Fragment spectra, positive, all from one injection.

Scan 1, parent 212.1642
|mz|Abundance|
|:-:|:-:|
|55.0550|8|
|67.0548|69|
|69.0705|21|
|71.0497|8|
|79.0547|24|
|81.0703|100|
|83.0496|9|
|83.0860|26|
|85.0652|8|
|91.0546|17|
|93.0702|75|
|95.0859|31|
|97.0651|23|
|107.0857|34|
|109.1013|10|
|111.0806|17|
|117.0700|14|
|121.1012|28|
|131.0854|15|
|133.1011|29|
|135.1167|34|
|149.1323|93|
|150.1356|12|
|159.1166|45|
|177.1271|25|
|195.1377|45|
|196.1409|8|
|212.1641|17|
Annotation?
Composition C12H22NO2+; not identified further. RT = 206 s.
Peak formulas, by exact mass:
212.1641: precursor
195.1377: C12H19O2+ (NH3 lost)
177.1271: C12H17O+ (H2O + NH3 lost)
159.1166: C12H15+ (2 H2O + NH3 lost)
149.1323: C11H17+ (CH5NO2 lost)
135.1167: C10H15+ (C2H7NO2 lost)
133.1011: C10H13+ (C2H9NO2 lost)
131.0854: C10H11+ (C2H11NO2 lost)
121.1012: C9H13+ (C3H9NO2 lost)
117.0700: C9H9+ (C3H13NO2 lost)
111.0806: C7H11O+
109.1013: C8H13+
107.0857: C8H11+
97.0651: C6H9O+
95.0859: C7H11+
93.0702: C7H9+
91.0546: C7H7+
85.0652: C5H9O+
83.0860: C6H11+
83.0496: C5H7O+
81.0703: C6H9+
79.0547: C6H7+
71.0497: C4H7O+
69.0705: C5H9+
67.0548: C5H7+
55.0550: C4H7+

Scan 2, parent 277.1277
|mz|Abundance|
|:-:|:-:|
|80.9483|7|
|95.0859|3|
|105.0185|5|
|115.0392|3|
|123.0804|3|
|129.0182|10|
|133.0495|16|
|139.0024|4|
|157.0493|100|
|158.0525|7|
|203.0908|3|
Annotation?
C12H20O7, seen as [M+H]+; assigned to Triethyl citrate, CCOC(=O)CC(O)(CC(=O)OCC)C(=O)OCC. Class: Carboxylic acids and derivatives. RT = 208 s.
Structure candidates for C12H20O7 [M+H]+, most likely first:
Triethyl citrate, CCOC(=O)CC(O)(CC(=O)OCC)C(=O)OCC, p=92%
other, p=8%
Peak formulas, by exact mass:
157.0493: C7H9O4+
133.0495: C5H9O4+
129.0182: C5H5O4+
105.0185: C3H5O4+

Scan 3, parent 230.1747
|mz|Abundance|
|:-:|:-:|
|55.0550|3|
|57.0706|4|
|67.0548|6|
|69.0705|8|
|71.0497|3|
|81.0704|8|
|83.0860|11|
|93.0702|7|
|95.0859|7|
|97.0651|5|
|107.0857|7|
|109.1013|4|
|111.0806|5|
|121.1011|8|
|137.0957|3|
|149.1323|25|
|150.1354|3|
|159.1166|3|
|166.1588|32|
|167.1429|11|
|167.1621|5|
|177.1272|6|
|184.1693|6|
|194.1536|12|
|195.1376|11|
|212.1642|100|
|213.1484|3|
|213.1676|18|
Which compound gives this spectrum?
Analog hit: Dodecanedioic acid | O=C(O)CCCCCCCCCCC(=O)O | [M+H]+ | delta -0.9840 | +HN -O. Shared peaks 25, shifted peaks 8. Ion C12H24NO3+, neutral C12H23NO3. The formula is firmer than the structure. RT = 208 s.
Peak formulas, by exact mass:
213.1484: C12H21O3+ (NH3 lost)
212.1642: C12H22NO2+ (H2O lost)
195.1376: C12H19O2+ (H2O + NH3 lost)
194.1536: C12H20NO+ (2 H2O lost)
184.1693: C11H22NO+ (CH2O2 lost)
177.1272: C12H17O+ (2 H2O + NH3 lost)
167.1429: C11H19O+ (CH5NO2 lost)
166.1588: C11H20N+ (CH2O2 + H2O lost)
159.1166: C12H15+ (H9NO3 lost)
149.1323: C11H17+ (CH7NO3 lost)
121.1011: C9H13+
111.0806: C7H11O+
109.1013: C8H13+
107.0857: C8H11+
97.0651: C6H9O+
95.0859: C7H11+
93.0702: C7H9+
83.0860: C6H11+
81.0704: C6H9+
71.0497: C4H7O+
69.0705: C5H9+
67.0548: C5H7+
57.0706: C4H9+
55.0550: C4H7+

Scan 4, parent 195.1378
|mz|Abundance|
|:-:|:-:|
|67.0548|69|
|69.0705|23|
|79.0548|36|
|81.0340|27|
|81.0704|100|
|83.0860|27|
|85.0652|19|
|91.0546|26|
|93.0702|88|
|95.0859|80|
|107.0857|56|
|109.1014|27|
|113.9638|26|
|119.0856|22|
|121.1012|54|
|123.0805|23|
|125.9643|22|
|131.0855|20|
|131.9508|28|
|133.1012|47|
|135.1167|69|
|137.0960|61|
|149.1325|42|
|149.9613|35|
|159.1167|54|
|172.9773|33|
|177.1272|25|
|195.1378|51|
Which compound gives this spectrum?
Composition C12H19O2+; not identified further. RT = 211 s.
Peak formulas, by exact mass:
195.1378: precursor
177.1272: C12H17O+ (H2O lost)
159.1167: C12H15+ (2 H2O lost)
149.1325: C11H17+ (CH2O2 lost)
137.0960: C9H13O+ (C3H6O lost)
135.1167: C10H15+ (C2H4O2 lost)
133.1012: C10H13+ (C2H6O2 lost)
131.0855: C10H11+ (C2H8O2 lost)
123.0805: C8H11O+ (C4H8O lost)
121.1012: C9H13+ (C3H6O2 lost)
119.0856: C9H11+ (C3H8O2 lost)
109.1014: C8H13+ (C4H6O2 lost)
107.0857: C8H11+ (C4H8O2 lost)
95.0859: C7H11+
93.0702: C7H9+
91.0546: C7H7+
85.0652: C5H9O+
83.0860: C6H11+
81.0704: C6H9+
81.0340: C5H5O+
79.0548: C6H7+
69.0705: C5H9+
67.0548: C5H7+

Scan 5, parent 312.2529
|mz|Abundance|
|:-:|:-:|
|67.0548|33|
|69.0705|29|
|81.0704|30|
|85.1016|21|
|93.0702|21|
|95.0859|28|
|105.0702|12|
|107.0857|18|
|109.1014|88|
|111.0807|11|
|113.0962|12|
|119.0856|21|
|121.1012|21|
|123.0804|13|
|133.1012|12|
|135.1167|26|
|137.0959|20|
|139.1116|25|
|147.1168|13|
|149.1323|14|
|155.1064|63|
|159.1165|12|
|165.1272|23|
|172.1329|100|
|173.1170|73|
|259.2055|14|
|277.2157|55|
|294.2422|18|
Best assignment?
Composition C18H34NO3+; not identified further. RT = 212 s.
Peak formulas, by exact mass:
294.2422: C18H32NO2+ (H2O lost)
277.2157: C18H29O2+ (H2O + NH3 lost)
259.2055: C18H27O+ (2 H2O + NH3 lost)
173.1170: C9H17O3+
172.1329: C9H18NO2+
165.1272: C11H17O+
159.1165: C12H15+
155.1064: C9H15O2+
149.1323: C11H17+
147.1168: C11H15+
139.1116: C9H15O+
137.0959: C9H13O+
135.1167: C10H15+
133.1012: C10H13+
123.0804: C8H11O+
121.1012: C9H13+
119.0856: C9H11+
113.0962: C7H13O+
111.0807: C7H11O+
109.1014: C8H13+
107.0857: C8H11+
105.0702: C8H9+
95.0859: C7H11+
93.0702: C7H9+
85.1016: C6H13+
81.0704: C6H9+
69.0705: C5H9+
67.0548: C5H7+

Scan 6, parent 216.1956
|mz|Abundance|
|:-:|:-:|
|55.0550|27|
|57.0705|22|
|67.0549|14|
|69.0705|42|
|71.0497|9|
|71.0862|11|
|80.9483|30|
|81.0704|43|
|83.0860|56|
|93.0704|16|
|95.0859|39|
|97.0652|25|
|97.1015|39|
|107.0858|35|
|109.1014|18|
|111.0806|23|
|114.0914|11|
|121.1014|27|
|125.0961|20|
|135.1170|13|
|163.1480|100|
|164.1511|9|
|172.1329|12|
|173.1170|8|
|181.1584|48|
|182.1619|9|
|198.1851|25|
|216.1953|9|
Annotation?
Composition C12H26NO2+; not identified further. Class: Fatty Acyls. RT = 213 s.
Peak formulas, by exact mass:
216.1953: precursor
198.1851: C12H24NO+ (H2O lost)
181.1584: C12H21O+ (H2O + NH3 lost)
172.1329: C9H18NO2+ (C3H8 lost)
163.1480: C12H19+ (2 H2O + NH3 lost)
135.1170: C10H15+ (C2H11NO2 lost)
121.1014: C9H13+ (C3H13NO2 lost)
114.0914: C6H12NO+
111.0806: C7H11O+
109.1014: C8H13+
107.0858: C8H11+
97.1015: C7H13+
97.0652: C6H9O+
95.0859: C7H11+
93.0704: C7H9+
83.0860: C6H11+
81.0704: C6H9+
71.0862: C5H11+
71.0497: C4H7O+
69.0705: C5H9+
67.0549: C5H7+
57.0705: C4H9+
55.0550: C4H7+

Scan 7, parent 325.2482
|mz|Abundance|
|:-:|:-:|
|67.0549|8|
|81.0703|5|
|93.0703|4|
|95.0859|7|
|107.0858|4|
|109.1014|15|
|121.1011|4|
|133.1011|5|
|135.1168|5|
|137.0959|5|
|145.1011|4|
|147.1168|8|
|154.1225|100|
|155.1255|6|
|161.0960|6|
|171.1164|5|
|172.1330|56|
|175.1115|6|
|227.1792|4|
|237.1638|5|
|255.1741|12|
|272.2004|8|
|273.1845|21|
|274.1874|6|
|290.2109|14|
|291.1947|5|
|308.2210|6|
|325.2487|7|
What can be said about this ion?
C18H33N2O3+; most likely C18H32N2O3 as [M+H]+. No structure assigned. RT = 218 s.
Peak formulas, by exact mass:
325.2487: precursor
290.2109: C18H28NO2+ (H2O + NH3 lost)
272.2004: C18H26NO+ (2 H2O + NH3 lost)
227.1792: C17H23+ (CH10N2O3 lost)
175.1115: C12H15O+
172.1330: C9H18NO2+
171.1164: C13H15+
161.0960: C11H13O+
154.1225: C9H16NO+
147.1168: C11H15+
145.1011: C11H13+
137.0959: C9H13O+
135.1168: C10H15+
133.1011: C10H13+
121.1011: C9H13+
109.1014: C8H13+
107.0858: C8H11+
95.0859: C7H11+
93.0703: C7H9+
81.0703: C6H9+
67.0549: C5H7+

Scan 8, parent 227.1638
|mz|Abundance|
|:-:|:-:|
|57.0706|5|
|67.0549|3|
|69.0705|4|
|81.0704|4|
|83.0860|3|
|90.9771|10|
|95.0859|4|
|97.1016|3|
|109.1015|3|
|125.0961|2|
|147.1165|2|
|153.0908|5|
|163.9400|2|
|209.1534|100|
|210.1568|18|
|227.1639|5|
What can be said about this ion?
C13H23O3+; most likely C13H22O3 as [M+H]+. No structure assigned. RT = 219 s.
Peak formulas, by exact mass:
227.1639: precursor
209.1534: C13H21O2+ (H2O lost)
153.0908: C9H13O2+ (C4H10O lost)
95.0859: C7H11+
69.0705: C5H9+
57.0706: C4H9+

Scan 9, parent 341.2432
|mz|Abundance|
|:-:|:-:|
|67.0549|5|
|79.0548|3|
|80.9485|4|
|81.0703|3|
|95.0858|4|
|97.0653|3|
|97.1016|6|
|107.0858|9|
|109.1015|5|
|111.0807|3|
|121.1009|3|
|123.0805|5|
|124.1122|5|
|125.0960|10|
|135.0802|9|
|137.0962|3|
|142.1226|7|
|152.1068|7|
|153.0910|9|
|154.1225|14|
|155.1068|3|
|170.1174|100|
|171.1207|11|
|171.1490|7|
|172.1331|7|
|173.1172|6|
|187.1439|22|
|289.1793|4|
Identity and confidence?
Ion formula probably C18H33N2O4+. RT = 220 s.
Peak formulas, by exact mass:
187.1439: C9H19N2O2+
173.1172: C9H17O3+
172.1331: C9H18NO2+
171.1490: C9H19N2O+
170.1174: C9H16NO2+
154.1225: C9H16NO+
153.0910: C9H13O2+
152.1068: C9H14NO+
142.1226: C8H16NO+
135.0802: C9H11O+
125.0960: C8H13O+
124.1122: C8H14N+
123.0805: C8H11O+
109.1015: C8H13+
107.0858: C8H11+
97.1016: C7H13+
67.0549: C5H7+

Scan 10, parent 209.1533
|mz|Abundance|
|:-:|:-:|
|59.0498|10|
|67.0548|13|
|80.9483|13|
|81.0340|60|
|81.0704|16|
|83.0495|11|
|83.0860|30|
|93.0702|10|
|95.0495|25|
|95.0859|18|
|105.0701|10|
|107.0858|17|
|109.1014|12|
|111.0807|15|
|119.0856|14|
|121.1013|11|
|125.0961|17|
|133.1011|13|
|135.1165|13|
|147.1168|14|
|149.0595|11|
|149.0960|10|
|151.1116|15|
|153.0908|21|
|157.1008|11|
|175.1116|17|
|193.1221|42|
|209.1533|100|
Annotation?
Composition C13H21O2+; not identified further. May be an in-source fragment of scan 8. RT = 220 s.
Peak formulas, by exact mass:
209.1533: precursor
193.1221: C12H17O2+ (CH4 lost)
175.1116: C12H15O+ (CH6O lost)
157.1008: C12H13+ (CH8O2 lost)
153.0908: C9H13O2+ (C4H8 lost)
151.1116: C10H15O+ (C3H6O lost)
149.0960: C10H13O+ (C3H8O lost)
147.1168: C11H15+ (C2H6O2 lost)
135.1165: C10H15+ (C3H6O2 lost)
133.1011: C10H13+ (C3H8O2 lost)
125.0961: C8H13O+ (C5H8O lost)
121.1013: C9H13+ (C4H8O2 lost)
119.0856: C9H11+ (C4H10O2 lost)
111.0807: C7H11O+ (C6H10O lost)
109.1014: C8H13+
107.0858: C8H11+
105.0701: C8H9+
95.0859: C7H11+
95.0495: C6H7O+
93.0702: C7H9+
83.0860: C6H11+
83.0495: C5H7O+
81.0704: C6H9+
81.0340: C5H5O+
67.0548: C5H7+
59.0498: C3H7O+

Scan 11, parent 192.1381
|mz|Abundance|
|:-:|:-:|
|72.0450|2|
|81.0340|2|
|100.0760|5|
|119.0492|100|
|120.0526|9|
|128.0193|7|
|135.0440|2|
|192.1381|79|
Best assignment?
Composition C12H18NO+; not identified further. Class: Benzene and substituted derivatives. RT = 222 s.
Peak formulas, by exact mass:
192.1381: precursor
119.0492: C8H7O+ (C4H11N lost)
100.0760: C5H10NO+ (C7H8 lost)

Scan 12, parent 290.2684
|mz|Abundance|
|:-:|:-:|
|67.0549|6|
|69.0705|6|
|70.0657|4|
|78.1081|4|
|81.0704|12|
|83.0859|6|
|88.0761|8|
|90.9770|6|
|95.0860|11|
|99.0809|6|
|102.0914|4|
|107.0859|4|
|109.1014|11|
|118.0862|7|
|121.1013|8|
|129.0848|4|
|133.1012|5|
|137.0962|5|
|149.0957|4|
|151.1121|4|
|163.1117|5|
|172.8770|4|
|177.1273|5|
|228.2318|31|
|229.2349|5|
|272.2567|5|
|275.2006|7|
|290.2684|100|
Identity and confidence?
Ion formula probably C16H36NO3+. RT = 225 s.
Peak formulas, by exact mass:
290.2684: precursor
228.2318: C14H30NO+ (C2H6O2 lost)
151.1121: C10H15O+
137.0962: C9H13O+
133.1012: C10H13+
121.1013: C9H13+
118.0862: C5H12NO2+
109.1014: C8H13+
107.0859: C8H11+
102.0914: C5H12NO+
99.0809: C6H11O+
95.0860: C7H11+
88.0761: C4H10NO+
83.0859: C6H11+
81.0704: C6H9+
70.0657: C4H8N+
69.0705: C5H9+
67.0549: C5H7+

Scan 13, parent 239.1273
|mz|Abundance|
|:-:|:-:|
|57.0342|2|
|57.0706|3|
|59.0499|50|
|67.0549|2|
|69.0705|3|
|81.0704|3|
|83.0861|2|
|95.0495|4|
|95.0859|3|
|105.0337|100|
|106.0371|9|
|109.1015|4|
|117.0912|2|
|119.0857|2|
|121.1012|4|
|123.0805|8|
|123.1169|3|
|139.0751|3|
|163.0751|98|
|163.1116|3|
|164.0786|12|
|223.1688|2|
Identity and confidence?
C13H19O4+; most likely C13H18O4 as [M+H]+. No structure assigned. RT = 226 s.
Structure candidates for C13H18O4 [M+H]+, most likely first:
2-[2-(2-methoxyethoxy)ethoxy]-1-phenylethanone, COCCOCCOCC(=O)c1ccccc1, p=14%
1-(2-hydroxypropoxy)propan-2-yl benzoate, CC(O)COCC(C)OC(=O)c1ccccc1, p=9%
other, p=77%
Peak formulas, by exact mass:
163.0751: C10H11O2+ (C3H8O2 lost)
123.0805: C8H11O+
105.0337: C7H5O+
59.0499: C3H7O+

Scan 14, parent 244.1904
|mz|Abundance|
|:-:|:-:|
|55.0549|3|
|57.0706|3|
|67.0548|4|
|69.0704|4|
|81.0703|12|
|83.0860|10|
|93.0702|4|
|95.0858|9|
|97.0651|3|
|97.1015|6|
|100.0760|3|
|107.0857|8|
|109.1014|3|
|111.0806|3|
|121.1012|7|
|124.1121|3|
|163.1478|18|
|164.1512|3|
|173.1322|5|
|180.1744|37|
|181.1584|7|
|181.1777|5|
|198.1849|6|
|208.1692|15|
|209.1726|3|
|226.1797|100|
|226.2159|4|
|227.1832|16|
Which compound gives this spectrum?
C13H26NO3+; most likely C13H25NO3 as [M+H]+. No structure assigned. Class: Fatty Acyls. RT = 227 s.
Structure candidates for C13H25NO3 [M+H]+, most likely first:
13-amino-13-oxotridecanoic acid, NC(=O)CCCCCCCCCCCC(=O)O (in silico), p=21%
other, p=79%
Peak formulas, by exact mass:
226.1797: C13H24NO2+ (H2O lost)
208.1692: C13H22NO+ (2 H2O lost)
198.1849: C12H24NO+ (CH2O2 lost)
181.1584: C12H21O+ (CH5NO2 lost)
180.1744: C12H22N+ (CH2O2 + H2O lost)
173.1322: C13H17+ (H9NO3 lost)
163.1478: C12H19+ (CH7NO3 lost)
121.1012: C9H13+
107.0857: C8H11+
97.1015: C7H13+
95.0858: C7H11+
93.0702: C7H9+
83.0860: C6H11+
81.0703: C6H9+
67.0548: C5H7+

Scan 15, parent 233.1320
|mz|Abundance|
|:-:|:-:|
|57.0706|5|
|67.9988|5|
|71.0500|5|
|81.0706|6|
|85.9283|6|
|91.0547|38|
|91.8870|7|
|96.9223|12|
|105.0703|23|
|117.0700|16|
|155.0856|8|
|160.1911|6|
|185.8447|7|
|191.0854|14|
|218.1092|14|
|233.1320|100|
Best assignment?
Composition C18H17+; not identified further. RT = 227 s.
Structure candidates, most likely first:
C=CC=C1c2ccccc2CCc2ccccc21 as [M+H]+, p=11%
OCCC=C1c2ccccc2CCc2ccccc21 as [M+H-H2O]+, p=3%
other, p=86%
Peak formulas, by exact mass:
233.1320: precursor
218.1092: C17H14+•
191.0854: C15H11+ (C3H6 lost)
155.0856: C12H11+ (C6H6 lost)
117.0700: C9H9+
105.0703: C8H9+
91.0547: C7H7+
81.0706: C6H9+
57.0706: C4H9+

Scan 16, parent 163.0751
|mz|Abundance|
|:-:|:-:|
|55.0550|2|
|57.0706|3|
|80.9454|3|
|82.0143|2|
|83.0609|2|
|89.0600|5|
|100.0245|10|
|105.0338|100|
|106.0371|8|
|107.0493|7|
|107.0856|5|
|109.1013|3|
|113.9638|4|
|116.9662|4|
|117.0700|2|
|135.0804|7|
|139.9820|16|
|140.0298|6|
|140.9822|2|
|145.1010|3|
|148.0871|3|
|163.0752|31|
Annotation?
Composition C10H11O2+; not identified further. Possibly formed in the source. RT = 229 s.
Peak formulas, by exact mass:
163.0752: precursor
135.0804: C9H11O+ (CO lost)
107.0856: C8H11+ (C2O2 lost)
107.0493: C7H7O+ (C3H4O lost)
105.0338: C7H5O+ (C3H6O lost)

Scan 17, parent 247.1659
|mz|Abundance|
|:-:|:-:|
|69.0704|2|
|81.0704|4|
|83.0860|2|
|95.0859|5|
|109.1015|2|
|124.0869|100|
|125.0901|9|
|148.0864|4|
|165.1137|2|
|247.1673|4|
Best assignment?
Composition C12H19N6+; not identified further. RT = 230 s.
Peak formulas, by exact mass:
247.1673: precursor
124.0869: C6H10N3+
95.0859: C7H11+

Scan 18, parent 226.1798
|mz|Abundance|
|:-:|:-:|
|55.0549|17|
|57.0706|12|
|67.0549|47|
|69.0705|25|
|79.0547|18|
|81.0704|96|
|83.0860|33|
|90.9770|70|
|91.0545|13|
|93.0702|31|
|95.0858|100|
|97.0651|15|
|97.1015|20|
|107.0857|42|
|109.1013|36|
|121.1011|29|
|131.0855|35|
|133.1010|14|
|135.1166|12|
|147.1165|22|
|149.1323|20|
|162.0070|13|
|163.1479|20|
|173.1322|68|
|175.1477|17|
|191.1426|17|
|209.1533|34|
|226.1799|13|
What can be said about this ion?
Composition C13H24NO2+; not identified further. RT = 232 s.
Peak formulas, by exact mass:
226.1799: precursor
209.1533: C13H21O2+ (NH3 lost)
191.1426: C13H19O+ (H2O + NH3 lost)
173.1322: C13H17+ (2 H2O + NH3 lost)
163.1479: C12H19+ (CH5NO2 lost)
149.1323: C11H17+ (C2H7NO2 lost)
147.1165: C11H15+ (C2H9NO2 lost)
135.1166: C10H15+ (C3H9NO2 lost)
133.1010: C10H13+ (C3H11NO2 lost)
131.0855: C10H11+ (C3H13NO2 lost)
121.1011: C9H13+
109.1013: C8H13+
107.0857: C8H11+
97.1015: C7H13+
97.0651: C6H9O+
95.0858: C7H11+
93.0702: C7H9+
91.0545: C7H7+
83.0860: C6H11+
81.0704: C6H9+
79.0547: C6H7+
69.0705: C5H9+
67.0549: C5H7+
57.0706: C4H9+
55.0549: C4H7+

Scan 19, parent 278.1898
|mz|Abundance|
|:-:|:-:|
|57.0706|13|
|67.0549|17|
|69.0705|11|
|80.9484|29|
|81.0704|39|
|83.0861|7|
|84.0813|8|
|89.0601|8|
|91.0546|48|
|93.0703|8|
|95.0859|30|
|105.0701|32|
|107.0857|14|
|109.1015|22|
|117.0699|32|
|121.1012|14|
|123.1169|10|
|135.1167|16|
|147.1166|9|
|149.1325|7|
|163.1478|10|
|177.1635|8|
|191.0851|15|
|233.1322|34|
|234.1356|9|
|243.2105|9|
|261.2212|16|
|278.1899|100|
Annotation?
Composition C20H24N+; not identified further. Class: Dibenzocycloheptenes. RT = 237 s.
Peak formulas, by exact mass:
278.1899: precursor
233.1322: C18H17+ (C2H7N lost)
191.0851: C15H11+ (C5H13N lost)
163.1478: C12H19+
149.1325: C11H17+
147.1166: C11H15+
135.1167: C10H15+
123.1169: C9H15+
121.1012: C9H13+
117.0699: C9H9+
109.1015: C8H13+
107.0857: C8H11+
105.0701: C8H9+
95.0859: C7H11+
93.0703: C7H9+
91.0546: C7H7+
84.0813: C5H10N+
83.0861: C6H11+
81.0704: C6H9+
69.0705: C5H9+
67.0549: C5H7+
57.0706: C4H9+

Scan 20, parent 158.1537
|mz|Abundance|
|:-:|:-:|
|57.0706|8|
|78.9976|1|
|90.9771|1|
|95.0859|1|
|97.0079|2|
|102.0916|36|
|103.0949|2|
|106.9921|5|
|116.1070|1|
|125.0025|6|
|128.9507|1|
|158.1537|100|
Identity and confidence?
Composition C9H20NO+; not identified further. RT = 241 s.
Peak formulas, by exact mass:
158.1537: precursor
102.0916: C5H12NO+ (C4H8 lost)
57.0706: C4H9+

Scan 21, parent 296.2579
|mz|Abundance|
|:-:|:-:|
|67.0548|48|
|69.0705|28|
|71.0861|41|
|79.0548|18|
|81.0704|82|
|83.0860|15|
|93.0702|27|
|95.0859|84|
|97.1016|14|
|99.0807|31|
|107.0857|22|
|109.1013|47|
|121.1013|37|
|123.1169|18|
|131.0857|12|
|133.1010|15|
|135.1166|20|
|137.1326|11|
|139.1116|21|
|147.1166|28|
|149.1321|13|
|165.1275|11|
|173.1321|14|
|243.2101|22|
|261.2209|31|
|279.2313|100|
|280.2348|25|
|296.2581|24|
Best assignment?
Composition C18H34NO2+; not identified further. RT = 241 s.
Peak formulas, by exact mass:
296.2581: precursor
279.2313: C18H31O2+ (NH3 lost)
261.2209: C18H29O+ (H2O + NH3 lost)
243.2101: C18H27+ (2 H2O + NH3 lost)
165.1275: C11H17O+
149.1321: C11H17+
147.1166: C11H15+
139.1116: C9H15O+
137.1326: C10H17+
135.1166: C10H15+
133.1010: C10H13+
131.0857: C10H11+
123.1169: C9H15+
121.1013: C9H13+
109.1013: C8H13+
107.0857: C8H11+
99.0807: C6H11O+
97.1016: C7H13+
95.0859: C7H11+
93.0702: C7H9+
83.0860: C6H11+
81.0704: C6H9+
79.0548: C6H7+
71.0861: C5H11+
69.0705: C5H9+
67.0548: C5H7+

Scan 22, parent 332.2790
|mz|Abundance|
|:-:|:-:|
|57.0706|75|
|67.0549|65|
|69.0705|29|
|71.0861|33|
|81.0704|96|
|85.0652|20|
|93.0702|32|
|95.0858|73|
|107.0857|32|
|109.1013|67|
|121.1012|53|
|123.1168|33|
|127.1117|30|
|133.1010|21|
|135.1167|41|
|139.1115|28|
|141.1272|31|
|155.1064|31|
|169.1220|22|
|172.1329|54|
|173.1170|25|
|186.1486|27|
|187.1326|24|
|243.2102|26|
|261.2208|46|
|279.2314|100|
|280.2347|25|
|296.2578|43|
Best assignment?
Composition C18H38NO4+; not identified further. RT = 242 s.
Peak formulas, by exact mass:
296.2578: C18H34NO2+ (2 H2O lost)
279.2314: C18H31O2+ (2 H2O + NH3 lost)
261.2208: C18H29O+ (H9NO3 lost)
243.2102: C18H27+ (H11NO4 lost)
187.1326: C10H19O3+
186.1486: C10H20NO2+
173.1170: C9H17O3+
172.1329: C9H18NO2+
169.1220: C10H17O2+
155.1064: C9H15O2+
141.1272: C9H17O+
139.1115: C9H15O+
135.1167: C10H15+
133.1010: C10H13+
127.1117: C8H15O+
123.1168: C9H15+
121.1012: C9H13+
109.1013: C8H13+
107.0857: C8H11+
95.0858: C7H11+
93.0702: C7H9+
85.0652: C5H9O+
81.0704: C6H9+
71.0861: C5H11+
69.0705: C5H9+
67.0549: C5H7+
57.0706: C4H9+

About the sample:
Mass spectrometer: Q Exactive
Study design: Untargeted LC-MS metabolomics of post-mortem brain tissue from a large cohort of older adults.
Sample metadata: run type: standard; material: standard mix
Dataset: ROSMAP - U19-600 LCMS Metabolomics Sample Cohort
